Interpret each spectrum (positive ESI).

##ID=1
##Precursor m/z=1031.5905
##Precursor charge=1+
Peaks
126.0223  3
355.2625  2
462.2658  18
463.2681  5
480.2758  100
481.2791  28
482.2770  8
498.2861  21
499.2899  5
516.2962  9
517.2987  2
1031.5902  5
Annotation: Ion formula C52H91N2O14S2+; adduct and structure open. Class: Steroids and steroid derivatives. Retention 260 s.

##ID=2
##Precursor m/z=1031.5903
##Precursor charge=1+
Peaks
337.2541  6 <C21H37OS+>
338.2525  3
462.2664  100
463.2687  33
464.2703  9
480.2759  83
481.2796  29
482.2774  7
498.2873  82
499.2900  26
500.2880  6 <C22H46NO9S+>
516.2991  43
517.3007  14
518.2989  5 <C22H48NO10S+>
1031.5927  16 <C52H91N2O14S2+ (precursor)>
Annotation: Ion formula C52H91N2O14S2+; adduct and structure open. Class: Steroids and steroid derivatives. Retention 289 s.

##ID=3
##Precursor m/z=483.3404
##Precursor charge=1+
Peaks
145.1014  16 <C11H13+>
158.0836  16 <C10H10N2+•>
173.1324  20
185.1290  18 <C9H17N2O2+>
187.1474  24
199.1472  23 <C15H19+>
209.1284  17 <C11H17N2O2+>
213.1646  30
227.1425  24 <C16H19O+>
227.1774  20 <C17H23+>
241.1569  16 <C17H21O+>
241.1932  21 <C18H25+>
319.2422  35 <C24H31+>
337.2523  70 <C24H33O+>
338.2542  27
412.2849  100 <C26H38NO3+>
413.2854  22
430.2942  17 <C26H40NO4+>
Annotation: Formula C26H43NO6, ion [M+NH4]+. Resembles glycocholic acid (CC(CCC(=O)NCC(=O)O)C1CCC2C3C(O)CC4CC(O)CCC4(C)C3CC(O)C12C) but not peak for peak; possibly an isomer. Retention 296 s.

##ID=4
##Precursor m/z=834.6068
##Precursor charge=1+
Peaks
355.2612  66 <C24H35O2+>
356.2641  16
373.2714  100 <C24H37O3+>
374.2749  27
375.2771  4
391.2825  11 <C24H39O4+>
392.2819  3
426.3194  38 <C24H44NO5+>
427.3228  11
431.2737  9 <C33H35+>
817.5809  3
Annotation: Ion formula C48H84NO10+; adduct and structure open. Class: Steroids and steroid derivatives. Retention 323 s.

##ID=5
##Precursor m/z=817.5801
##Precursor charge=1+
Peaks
337.2495  6 <C24H33O+>
355.2618  100 <C24H35O2+>
356.2640  21
357.2667  4
373.2720  90 <C24H37O3+>
374.2749  22
375.2782  3
391.2845  4
Annotation: Ion formula C48H81O10+; adduct and structure open. Retention 323 s.
Structure candidates for C24H40O5 [2M+H]+, most likely first: cholic acid, CC(CCC(=O)O)C1CCC2C3C(O)CC4CC(O)CCC4(C)C3CC(O)C12C 0.30; not listed 0.70

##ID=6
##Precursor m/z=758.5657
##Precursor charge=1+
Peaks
104.1076  15 <C5H14NO+>
137.0615  6
184.0740  100
199.1496  7
367.2142  6
373.2336  6 <C16H38O7P+>
425.2247  8
437.2201  8
459.2465  26 <C23H40O7P+>
460.2380  6
498.3458  7
518.3232  35 <C26H49NO7P+>
519.2996  6
519.3271  6
599.1686  6
750.9996  6
Annotation: Lipid: PC 34:2 (C42H80NO8P, [M+H]+). Retention 395 s.

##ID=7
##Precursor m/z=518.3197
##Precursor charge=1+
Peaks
86.0963  3
95.0873  2
104.1089  46
125.0000  3
146.9814  44 <C2H5NaO4P+>
176.9936  3
184.0707  14
313.2724  38 <C19H37O3+>
314.2751  11
415.2177  4
459.2459  100 <C21H41NaO7P+>
460.2475  24
461.2550  5
518.3145  5 <C24H50NNaO7P+ (precursor)>
Annotation: Lipid LPC 16:0 (C24H50NO7P, [M+Na]+); chains and positions are not fixed. Retention 395 s.

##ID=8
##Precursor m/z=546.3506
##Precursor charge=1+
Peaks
86.0942  6
104.1077  48 <C5H14NO+>
123.1137  4
146.9826  34
147.9850  3
176.9795  8
184.0703  5
208.0002  4
233.0479  3
302.1407  4
341.3019  19
342.3046  11
343.3069  3
354.0370  3
443.2611  5
487.2767  100 <C23H45NaO7P+>
488.2845  36
488.3660  4
Annotation: [M+Na]+ of C26H54NO7P. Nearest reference: LPC 18:0; the fit is partial. Class: lysophosphatidylcholine. Retention 433 s.

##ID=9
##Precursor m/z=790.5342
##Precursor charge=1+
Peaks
120.9764  5
124.9994  5 <C2H6O4P+>
131.0791  5
184.0735  100
185.0740  13
186.0824  4
188.1200  5
249.0238  5
256.0809  4
270.9776  7
360.0310  5
361.2698  10
487.2627  5
605.5537  13 <C42H71NO+•>
647.5027  7
648.5150  6
735.4645  5
Annotation: Ion formula C45H77NO8P+; adduct and structure open. Class: Glycerophospholipids. Retention 435 s.

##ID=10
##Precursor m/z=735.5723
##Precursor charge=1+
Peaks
184.0721  20
379.2789  100 <C21H40NaO4+>
380.2814  22
381.2822  2
Annotation: Ion formula C42H80NaO8+; adduct and structure open. Class: Glycerolipids. Retention 496 s.

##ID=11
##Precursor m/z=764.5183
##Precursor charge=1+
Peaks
86.0982  4
95.0864  4
101.0618  6
133.0876  12
161.1186  4
164.0072  11
177.1136  9
184.0723  100
185.0717  6
191.1274  19 <C9H19O4+>
203.1808  4
337.2672  4
338.2747  4
339.2903  5 <C21H39O3+>
623.5093  11
624.5060  8
705.4896  5
762.4955  4
Annotation: Ion formula C43H75NO8P+; adduct and structure open. Retention 560 s.

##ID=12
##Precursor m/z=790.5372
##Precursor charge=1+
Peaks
117.0695  7 <C9H9+>
146.9839  9 <C4H4O4P+>
164.0037  10
184.0730  95
185.0687  7
213.1144  6
265.2503  7 <C18H33O+>
339.2911  10 <C24H37N+•>
354.2772  8
605.5474  7 <C39H73O4+>
646.4919  8 <C39H69NO4P+>
647.5029  7
649.5172  100 <C43H69O4+>
650.5213  51
651.5226  10
667.4865  7 <C42H68O4P+>
731.4994  8 <C43H72O7P+>
788.5095  6
Annotation: Ion formula C45H77NO8P+; adduct and structure open. Class: Glycerophospholipids. Retention 600 s.

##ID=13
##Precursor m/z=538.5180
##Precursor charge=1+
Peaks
83.0695  7
97.1051  6
113.0607  7
121.1010  5 <C9H13+>
137.1327  7 <C10H17+>
175.0362  6
179.0744  7
181.0801  8
206.1161  6
235.1363  7
251.0843  7
264.2664  100 <C18H34N+>
265.2404  6
265.2704  21
282.2761  22
283.2803  16
284.2728  7
296.1497  6
Annotation: [M+H]+ of Cer 18:1;O2/16:0, C34H67NO3 (rule-based lipid annotation). Retention 721 s.

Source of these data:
Source: Mus musculus
MS platform: maXis 4G
Study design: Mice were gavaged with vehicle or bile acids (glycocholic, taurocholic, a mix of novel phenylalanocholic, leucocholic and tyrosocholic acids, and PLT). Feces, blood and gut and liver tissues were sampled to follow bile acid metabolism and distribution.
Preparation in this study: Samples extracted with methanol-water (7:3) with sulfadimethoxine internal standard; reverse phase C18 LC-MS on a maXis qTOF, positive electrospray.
Sample metadata: material: gallbladder; treatment: glycocholic acid gavage; extract: methanol-water (7:3)
Project: Bile acids gavage experiment
Tags: bile acids, mice
Repository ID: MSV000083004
